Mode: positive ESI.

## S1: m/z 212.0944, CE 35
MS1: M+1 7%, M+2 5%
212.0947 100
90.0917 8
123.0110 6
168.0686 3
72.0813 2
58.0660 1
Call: Ion formula C7H18NO4S+; adduct and structure open. Class: Organic sulfonic acids and derivatives. (p = 1.00). Retention time: 6.1 min.
Peaks: 212.0947 C7H18NO4S+ (precursor); 168.0686 C5H14NO3S+ (loss of C2H4O); 123.0110 C3H7O3S+ (loss of C4H11NO); 90.0917 C4H12NO+; 72.0813 C4H10N+; 58.0660 C3H8N+

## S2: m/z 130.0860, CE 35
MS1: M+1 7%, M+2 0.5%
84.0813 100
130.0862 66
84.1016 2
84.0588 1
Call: Ion formula C6H12NO2+; adduct and structure open. (p = 1.00). Retention time: 5.9 min.
Peaks: 130.0862 C6H12NO2+ (precursor); 84.0813 C5H10N+ (loss of CH2O2)

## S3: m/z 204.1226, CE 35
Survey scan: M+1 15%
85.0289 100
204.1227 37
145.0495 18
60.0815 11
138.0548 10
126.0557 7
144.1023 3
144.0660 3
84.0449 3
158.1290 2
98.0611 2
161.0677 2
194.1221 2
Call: Ion formula C9H18NO4+; adduct and structure open. Class: Fatty Acyls. (p = 1.00). Retention time: 5.7 min.
Peaks: 204.1227 C9H18NO4+ (precursor); 145.0495 C6H9O4+ (loss of C3H9N); 138.0548 C7H8NO2+ (loss of C2H10O2); 126.0557 C6H8NO2+ (loss of C3H10O2); 85.0289 C4H5O2+; 60.0815 C3H10N+

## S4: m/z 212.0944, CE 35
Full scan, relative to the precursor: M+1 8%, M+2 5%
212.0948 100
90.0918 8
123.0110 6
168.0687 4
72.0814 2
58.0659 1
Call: Ion formula C7H18NO4S+; adduct and structure open. Class: Organic sulfonic acids and derivatives. (p = 1.00). Retention time: 5.7 min.
Peaks: 212.0948 C7H18NO4S+ (precursor); 168.0687 C5H14NO3S+ (loss of C2H4O); 123.0110 C3H7O3S+ (loss of C4H11NO); 90.0918 C4H12NO+; 72.0814 C4H10N+; 58.0659 C3H8N+

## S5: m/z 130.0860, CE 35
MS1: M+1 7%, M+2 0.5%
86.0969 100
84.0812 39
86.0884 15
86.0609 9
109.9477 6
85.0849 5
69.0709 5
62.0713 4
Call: C6H12NO2+; most likely C6H11NO2 as [M+H]+. No structure assigned. (p = 0.99). Retention time: 5.9 min.
Peaks: 86.0969 C5H12N+ (loss of CO2); 86.0609 C4H8NO+ (loss of C2H4O); 84.0812 C5H10N+ (loss of CH2O2)
Candidates for C6H11NO2 [M+H]+, with the chance of each: 27% Pipecolic acid, O=C(O)C1CCCCN1; 4% 2-iminohexanoic acid, CCCCC(=N)C(=O)O; 4% 1-Piperidine carboxylic acid, O=C(O)N1CCCCC1; 3% 2-imino-3-methylpentanoic acid, CCC(C)C(=N)C(=O)O; 62% other

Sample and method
Species: Mus musculus
Mass spectrometer: Thermo Q Exactive Orbitrap
Treatment: 13C-glucose infusion of dam for 3 hours
Health: normal pregnancy (euglycemic)
Material: fetal brain
Genotype: wild type dam
Time: embryonic day 15
Study: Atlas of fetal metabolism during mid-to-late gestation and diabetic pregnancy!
